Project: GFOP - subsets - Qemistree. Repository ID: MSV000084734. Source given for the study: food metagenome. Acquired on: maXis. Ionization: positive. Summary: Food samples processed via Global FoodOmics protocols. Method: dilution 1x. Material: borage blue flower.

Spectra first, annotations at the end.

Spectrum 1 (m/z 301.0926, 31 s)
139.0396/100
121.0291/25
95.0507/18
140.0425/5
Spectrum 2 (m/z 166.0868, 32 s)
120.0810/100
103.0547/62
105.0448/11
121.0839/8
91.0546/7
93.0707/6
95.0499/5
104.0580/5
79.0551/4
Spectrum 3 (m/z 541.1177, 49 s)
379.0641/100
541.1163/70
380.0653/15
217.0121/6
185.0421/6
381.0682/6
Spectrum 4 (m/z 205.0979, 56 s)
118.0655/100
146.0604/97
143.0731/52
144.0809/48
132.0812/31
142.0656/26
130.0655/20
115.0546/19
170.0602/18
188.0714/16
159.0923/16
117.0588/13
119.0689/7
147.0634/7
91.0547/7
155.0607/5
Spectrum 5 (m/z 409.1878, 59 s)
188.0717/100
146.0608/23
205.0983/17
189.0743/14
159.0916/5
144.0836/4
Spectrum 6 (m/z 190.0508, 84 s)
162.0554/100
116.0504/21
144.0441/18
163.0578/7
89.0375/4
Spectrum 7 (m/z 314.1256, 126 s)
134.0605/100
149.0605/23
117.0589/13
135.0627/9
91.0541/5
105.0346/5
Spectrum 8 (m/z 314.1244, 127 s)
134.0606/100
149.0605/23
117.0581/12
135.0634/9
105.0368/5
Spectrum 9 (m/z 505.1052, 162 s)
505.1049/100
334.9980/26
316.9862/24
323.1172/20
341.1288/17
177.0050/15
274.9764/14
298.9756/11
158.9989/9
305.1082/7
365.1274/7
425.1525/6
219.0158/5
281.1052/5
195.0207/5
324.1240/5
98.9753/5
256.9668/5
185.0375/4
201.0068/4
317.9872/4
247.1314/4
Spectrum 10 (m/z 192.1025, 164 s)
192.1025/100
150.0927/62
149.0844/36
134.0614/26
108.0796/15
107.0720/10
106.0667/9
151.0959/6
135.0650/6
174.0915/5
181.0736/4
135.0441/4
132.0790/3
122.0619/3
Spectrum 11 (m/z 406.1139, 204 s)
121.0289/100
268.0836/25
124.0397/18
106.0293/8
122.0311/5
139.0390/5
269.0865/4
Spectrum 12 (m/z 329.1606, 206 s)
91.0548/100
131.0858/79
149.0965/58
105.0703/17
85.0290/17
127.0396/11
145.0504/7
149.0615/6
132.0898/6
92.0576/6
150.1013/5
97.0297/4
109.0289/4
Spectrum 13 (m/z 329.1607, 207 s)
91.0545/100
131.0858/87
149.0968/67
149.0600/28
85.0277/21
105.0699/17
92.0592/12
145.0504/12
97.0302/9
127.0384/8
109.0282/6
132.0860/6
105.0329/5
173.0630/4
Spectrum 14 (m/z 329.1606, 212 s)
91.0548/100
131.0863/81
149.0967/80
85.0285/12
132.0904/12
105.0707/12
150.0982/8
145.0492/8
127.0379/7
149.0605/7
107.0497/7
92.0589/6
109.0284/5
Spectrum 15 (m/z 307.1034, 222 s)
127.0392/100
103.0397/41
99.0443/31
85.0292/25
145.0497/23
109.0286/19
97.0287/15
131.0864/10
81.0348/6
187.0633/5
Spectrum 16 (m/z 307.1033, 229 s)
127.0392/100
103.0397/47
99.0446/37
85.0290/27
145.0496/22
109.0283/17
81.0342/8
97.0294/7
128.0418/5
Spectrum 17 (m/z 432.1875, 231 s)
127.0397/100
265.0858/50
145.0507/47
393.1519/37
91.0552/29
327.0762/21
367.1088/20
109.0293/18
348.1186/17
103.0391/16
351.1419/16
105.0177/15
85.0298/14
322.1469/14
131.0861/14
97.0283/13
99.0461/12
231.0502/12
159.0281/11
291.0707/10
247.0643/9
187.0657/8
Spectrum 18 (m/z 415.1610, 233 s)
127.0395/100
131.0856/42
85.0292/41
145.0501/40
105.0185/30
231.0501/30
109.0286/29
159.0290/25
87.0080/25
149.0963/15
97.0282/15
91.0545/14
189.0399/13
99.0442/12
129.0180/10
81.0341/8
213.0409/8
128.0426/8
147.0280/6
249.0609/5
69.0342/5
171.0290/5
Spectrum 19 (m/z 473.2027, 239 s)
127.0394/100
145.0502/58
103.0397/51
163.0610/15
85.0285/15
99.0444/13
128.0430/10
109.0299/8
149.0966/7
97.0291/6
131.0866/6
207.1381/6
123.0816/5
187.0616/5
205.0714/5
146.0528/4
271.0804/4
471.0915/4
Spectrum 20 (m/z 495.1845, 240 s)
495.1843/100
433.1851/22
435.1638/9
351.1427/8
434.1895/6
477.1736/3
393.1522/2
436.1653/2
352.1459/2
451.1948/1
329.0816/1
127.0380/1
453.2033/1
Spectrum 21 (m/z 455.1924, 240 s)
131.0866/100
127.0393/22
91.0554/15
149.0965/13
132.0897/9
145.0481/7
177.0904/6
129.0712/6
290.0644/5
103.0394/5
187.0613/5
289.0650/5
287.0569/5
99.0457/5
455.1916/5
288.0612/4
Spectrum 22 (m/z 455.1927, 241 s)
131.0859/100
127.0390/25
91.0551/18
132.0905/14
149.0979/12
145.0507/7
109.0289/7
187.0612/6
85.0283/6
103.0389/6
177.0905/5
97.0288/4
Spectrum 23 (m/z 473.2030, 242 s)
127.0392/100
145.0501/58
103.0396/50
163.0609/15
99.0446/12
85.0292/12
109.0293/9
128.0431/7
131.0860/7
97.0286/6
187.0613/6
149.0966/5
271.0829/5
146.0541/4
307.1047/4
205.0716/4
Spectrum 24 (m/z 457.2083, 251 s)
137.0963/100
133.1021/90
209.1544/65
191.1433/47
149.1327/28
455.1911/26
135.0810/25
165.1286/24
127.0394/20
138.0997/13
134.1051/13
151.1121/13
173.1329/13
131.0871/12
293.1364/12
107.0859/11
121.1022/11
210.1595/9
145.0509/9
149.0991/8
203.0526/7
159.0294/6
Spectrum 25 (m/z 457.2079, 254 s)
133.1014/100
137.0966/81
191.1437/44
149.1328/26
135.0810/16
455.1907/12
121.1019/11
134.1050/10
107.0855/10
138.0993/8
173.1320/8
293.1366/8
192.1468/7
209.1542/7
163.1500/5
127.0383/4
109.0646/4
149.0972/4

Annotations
1 (301.0926): C13H17O8+; most likely C13H16O8 as [M+H]+. No structure assigned. Estimated probability 0.97.
Candidates for C13H16O8 [M+H]+, with the chance of each: Benzoic acid + 1O, O-Hex, O=C(O)c1ccc(OC2OC(CO)C(O)C(O)C2O)cc1 (0.10); 1-(4-Hydroxybenzoyl)glucose, O=C(OC1OC(CO)C(O)C(O)C1O)c1ccc(O)cc1 (0.09); other (0.81)
Fragment ions: 121.0291 C7H5O2+; 139.0396 C7H7O3+
2 (166.0868): Level 2: Phenylalanine | C9H11NO2 | [M+H]+ | NC(Cc1ccccc1)C(=O)O.
Fragment ions: 79.0551 C6H7+ from *c1ccccc1; 91.0546 C7H7+ benzyl/tropylium; 93.0707 C7H9+ from *Cc1ccccc1; 95.0499 C6H7O+ loss of C3H5NO; 103.0547 C8H7+ loss of CH5NO2; 120.0810 C8H10N+ phenylalanine immonium
3 (541.1177): C21H26NaO15+; most likely C21H26O15 as [M+Na]+. No structure assigned. Estimated probability 0.96.
Fragment ions: 185.0421 C6H10NaO5+; 217.0121 C9H6NaO5+; 379.0641 C15H16NaO10+; 541.1163 C21H26NaO15+ (precursor)
4 (205.0979): C11H12N2O2, seen as [M+H]+. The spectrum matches Tryptophan, NC(Cc1c[nH]c2ccccc12)C(=O)O (MSI level 2). No standard was run, so an isomer is possible.
Fragment ions: 91.0547 C7H7+; 115.0546 C9H7+ loss of C2H6N2O2; 117.0588 C8H7N+•; 118.0655 C8H8N+ from *c1c[nH]c2ccccc12; 130.0655 C9H8N+ indolylmethyl (quinolinium); 132.0812 C9H10N+ from *Cc1c[nH]c2ccccc12; 142.0656 C10H8N+ loss of CH5NO2; 143.0731 C10H9N+•; 144.0809 C10H10N+ loss of CH3NO2; 146.0604 C9H8NO+ loss of C2H5NO; 159.0923 C10H11N2+ tryptophan immonium; 170.0602 C11H8NO+ loss of H2O + NH3; 188.0714 C11H10NO2+ loss of NH3
5 (409.1878): Ion formula C22H25N4O4+; adduct and structure open. Estimated probability 0.99.
Candidates for C11H12N2O2 [2M+H]+, with the chance of each: Tryptophan, NC(Cc1c[nH]c2ccccc12)C(=O)O (0.30); other (0.70)
Fragment ions: 146.0608 C9H8NO+; 159.0916 C10H11N2+; 188.0717 C11H10NO2+; 205.0983 C11H13N2O2+
6 (190.0508): [M+H]+, C10H7NO3, O=C(O)c1cc(=O)c2ccccc2[nH]1, Kynurenic acid [level 2] The spectrum does not separate it from 1-oxo-1,2-dihydroisoquinoline-3-carboxylic acid (O=C(O)c1cc2ccccc2c(=O)[nH]1).
Fragment ions: 116.0504 C8H6N+ loss of C2H2O3; 144.0441 C9H6NO+ loss of CH2O2; 162.0554 C9H8NO2+ loss of CO
7 (314.1256): C14H20NO7+; most likely C14H19NO7 as [M+H]+. No structure assigned.
Candidates for C14H19NO7 [M+H]+, with the chance of each: CNc1ccccc1C(=O)OC1OC(CO)C(O)C(O)C1O (0.06); Menisdaurin, N#CC=C1C=CC(O)CC1OC1OC(CO)C(O)C(O)C1O (0.05); O=C(CNOC1OC(CO)C(O)C(O)C1O)c1ccccc1 (0.03); other (0.86)
Fragment ions: 91.0541 C7H7+; 105.0346 C7H5O+; 134.0605 C8H8NO+; 149.0605 C9H9O2+
8 (314.1244): C14H20NO7+; most likely C14H19NO7 as [M+H]+. No structure assigned. Estimated probability 0.97.
Candidates for C14H19NO7 [M+H]+, with the chance of each: CNc1ccccc1C(=O)OC1OC(CO)C(O)C(O)C1O (0.06); Menisdaurin, N#CC=C1C=CC(O)CC1OC1OC(CO)C(O)C(O)C1O (0.05); O=C(CNOC1OC(CO)C(O)C(O)C1O)c1ccccc1 (0.03); other (0.86)
Fragment ions: 117.0581 C8H7N+•; 134.0606 C8H8NO+; 149.0605 C9H9O2+
9 (505.1052): No annotation.
10 (192.1025): Ion formula C11H14NO2+; adduct and structure open. Class: Pyridines and derivatives.
Fragment ions: 134.0614 C8H8NO+ loss of C3H6O; 135.0441 C8H7O2+ loss of C3H7N; 149.0844 C9H11NO+•; 150.0927 C9H12NO+ loss of C2H2O; 174.0915 C11H12NO+ loss of H2O; 192.1025 C11H14NO2+ (precursor)
11 (406.1139): C19H20NO9+; most likely C19H19NO9 as [M+H]+. No structure assigned. Estimated probability 0.97.
Candidates for C19H19NO9 [M+H]+, with the chance of each: O=C(OCC1OC(OC(=O)c2ccc(O)cc2)C(O)C(O)C1O)c1cccnc1 (in silico) (0.16); O=C(OCC1OC(OC(=O)c2cccnc2)C(O)C(O)C1O)c1ccc(O)cc1 (in silico) (0.03); other (0.81)
Fragment ions: 106.0293 C6H4NO+; 121.0289 C7H5O2+; 124.0397 C6H6NO2+; 139.0390 C7H7O3+; 268.0836 C12H14NO6+
12 (329.1606): C16H25O7+; most likely C16H24O7 as [M+H]+. No structure assigned. Estimated probability 0.99.
Fragment ions: 85.0290 C4H5O2+; 91.0548 C7H7+; 97.0297 C5H5O2+; 105.0703 C8H9+; 109.0289 C6H5O2+; 127.0396 C6H7O3+; 131.0858 C10H11+; 145.0504 C6H9O4+; 149.0965 C10H13O+
13 (329.1607): C16H25O7+; most likely C16H24O7 as [M+H]+. No structure assigned.
Fragment ions: 91.0545 C7H7+; 105.0699 C8H9+; 109.0282 C6H5O2+; 131.0858 C10H11+; 145.0504 C6H9O4+; 149.0600 C9H9O2+; 149.0968 C10H13O+
14 (329.1606): C16H25O7+; most likely C16H24O7 as [M+H]+. No structure assigned. Estimated probability 0.99.
Fragment ions: 85.0285 C4H5O2+; 91.0548 C7H7+; 105.0707 C8H9+; 107.0497 C7H7O+; 109.0284 C6H5O2+; 131.0863 C10H11+; 145.0492 C6H9O4+; 149.0605 C9H9O2+; 149.0967 C10H13O+
15 (307.1034): Ion formula C12H19O9+; adduct and structure open.
Candidates, with the chance of each: CC(O)(CC(=O)O)CC(=O)OCC1OC(O)C(O)C(O)C1O as [M+H-H2O]+ (0.30); OCC1=CC(O)C(O)C(OC2C(CO)OC(O)C(O)C2O)O1 as [M+H-H2O]+ (0.04); CC(=O)OCC1OC(OC2COC(=O)C2)C(O)C(O)C1O as [M+H]+ (in silico) (0.04); other (0.62)
Fragment ions: 81.0348 C5H5O+; 85.0292 C4H5O2+; 97.0287 C5H5O2+; 99.0443 C5H7O2+; 103.0397 C4H7O3+; 109.0286 C6H5O2+; 127.0392 C6H7O3+; 131.0864 C10H11+; 145.0497 C6H9O4+
16 (307.1033): Ion formula C12H19O9+; adduct and structure open.
Fragment ions: 81.0342 C5H5O+; 85.0290 C4H5O2+; 97.0294 C5H5O2+; 99.0446 C5H7O2+; 103.0397 C4H7O3+; 109.0283 C6H5O2+; 127.0392 C6H7O3+; 145.0496 C6H9O4+
17 (432.1875): Ion formula C19H30NO10+; adduct and structure open. Estimated probability 0.96.
Fragment ions: 91.0552 C7H7+; 97.0283 C5H5O2+; 103.0391 C4H7O3+; 105.0177 C3H5O4+; 109.0293 C6H5O2+; 127.0397 C6H7O3+; 131.0861 C10H11+; 145.0507 C6H9O4+; 231.0502 C9H11O7+
18 (415.1610): C19H27O10+; most likely C19H26O10 as [M+H]+. No structure assigned. Estimated probability 0.99.
Candidates for C19H26O10 [M+H]+, with the chance of each: Cc1cc(OC2OC(COC(=O)CC(=O)O)C(O)C(O)C2O)c(C(C)C)cc1O (0.21); CC(O)C(Cc1ccccc1)OC1OC(COC(=O)CC(=O)O)C(O)C(O)C1O (in silico) (0.04); other (0.75)
Fragment ions: 69.0342 C4H5O+; 81.0341 C5H5O+; 85.0292 C4H5O2+; 87.0080 C3H3O3+; 91.0545 C7H7+; 97.0282 C5H5O2+; 99.0442 C5H7O2+; 105.0185 C3H5O4+; 109.0286 C6H5O2+; 127.0395 C6H7O3+; 129.0180 C5H5O4+; 131.0856 C10H11+; 145.0501 C6H9O4+; 149.0963 C10H13O+; 159.0290 C6H7O5+; 171.0290 C7H7O5+; 189.0399 C7H9O6+; 213.0409 C9H9O6+; 231.0501 C9H11O7+; 249.0609 C9H13O8+
19 (473.2027): C22H33O11+; most likely C22H32O11 as [M+H]+. No structure assigned.
Fragment ions: 85.0285 C4H5O2+; 97.0291 C5H5O2+; 99.0444 C5H7O2+; 103.0397 C4H7O3+; 123.0816 C8H11O+; 127.0394 C6H7O3+; 131.0866 C10H11+; 145.0502 C6H9O4+; 149.0966 C10H13O+; 163.0610 C6H11O5+; 187.0616 C8H11O5+; 205.0714 C8H13O6+; 207.1381 C13H19O2+
20 (495.1845): Ion formula C22H32NaO11+; adduct and structure open. Estimated probability 1.00.
Fragment ions: 127.0380 C4H8NaO3+; 351.1427 C16H24NaO7+; 393.1522 C18H26NaO8+; 433.1851 C21H30NaO8+ loss of CH2O3; 435.1638 C20H28NaO9+ loss of C2H4O2; 451.1948 C21H32NaO9+ loss of CO2; 477.1736 C22H30NaO10+ loss of H2O; 495.1843 C22H32NaO11+ (precursor)
21 (455.1924): Ion formula C22H31O10+; adduct and structure open.
Fragment ions: 91.0554 C7H7+; 103.0394 C4H7O3+; 127.0393 C6H7O3+; 129.0712 C10H9+; 131.0866 C10H11+; 149.0965 C10H13O+; 187.0613 C8H11O5+; 455.1916 C22H31O10+ (precursor)
22 (455.1927): Ion formula C22H31O10+; adduct and structure open. Estimated probability 0.99.
Fragment ions: 85.0283 C4H5O2+; 91.0551 C7H7+; 97.0288 C5H5O2+; 103.0389 C4H7O3+; 109.0289 C6H5O2+; 127.0390 C6H7O3+; 131.0859 C10H11+; 145.0507 C6H9O4+; 187.0612 C8H11O5+
23 (473.2030): C22H33O11+; most likely C22H32O11 as [M+H]+. No structure assigned.
Fragment ions: 85.0292 C4H5O2+; 97.0286 C5H5O2+; 99.0446 C5H7O2+; 103.0396 C4H7O3+; 109.0293 C6H5O2+; 127.0392 C6H7O3+; 131.0860 C10H11+; 145.0501 C6H9O4+; 149.0966 C10H13O+; 163.0609 C6H11O5+; 187.0613 C8H11O5+; 205.0716 C8H13O6+; 271.0829 C12H15O7+; 307.1047 C12H19O9+
24 (457.2083): C22H33O10+; most likely C22H32O10 as [M+H]+. No structure assigned.
Candidates for C22H32O10 [M+H]+, with the chance of each: CC1=CC(=O)CC(C)(C)C1C=CC(C)OC1OC(COC(=O)CC(=O)O)C(O)C(O)C1O (in silico) (0.19); other (0.81)
Fragment ions: 107.0859 C8H11+; 121.1022 C9H13+; 127.0394 C6H7O3+; 133.1021 C10H13+; 135.0810 C9H11O+; 137.0963 C9H13O+; 145.0509 C6H9O4+; 149.1327 C11H17+; 151.1121 C10H15O+; 159.0294 C6H7O5+; 165.1286 C11H17O+; 173.1329 C13H17+; 191.1433 C13H19O+; 209.1544 C13H21O2+
25 (457.2079): C22H33O10+; most likely C22H32O10 as [M+H]+. No structure assigned. Estimated probability 0.95.
Candidates for C22H32O10 [M+H]+, with the chance of each: CC1=CC(=O)CC(C)(C)C1C=CC(C)OC1OC(COC(=O)CC(=O)O)C(O)C(O)C1O (in silico) (0.19); other (0.81)
Fragment ions: 107.0855 C8H11+; 109.0646 C7H9O+; 121.1019 C9H13+; 133.1014 C10H13+; 135.0810 C9H11O+; 137.0966 C9H13O+; 149.0972 C10H13O+; 149.1328 C11H17+; 191.1437 C13H19O+; 209.1542 C13H21O2+
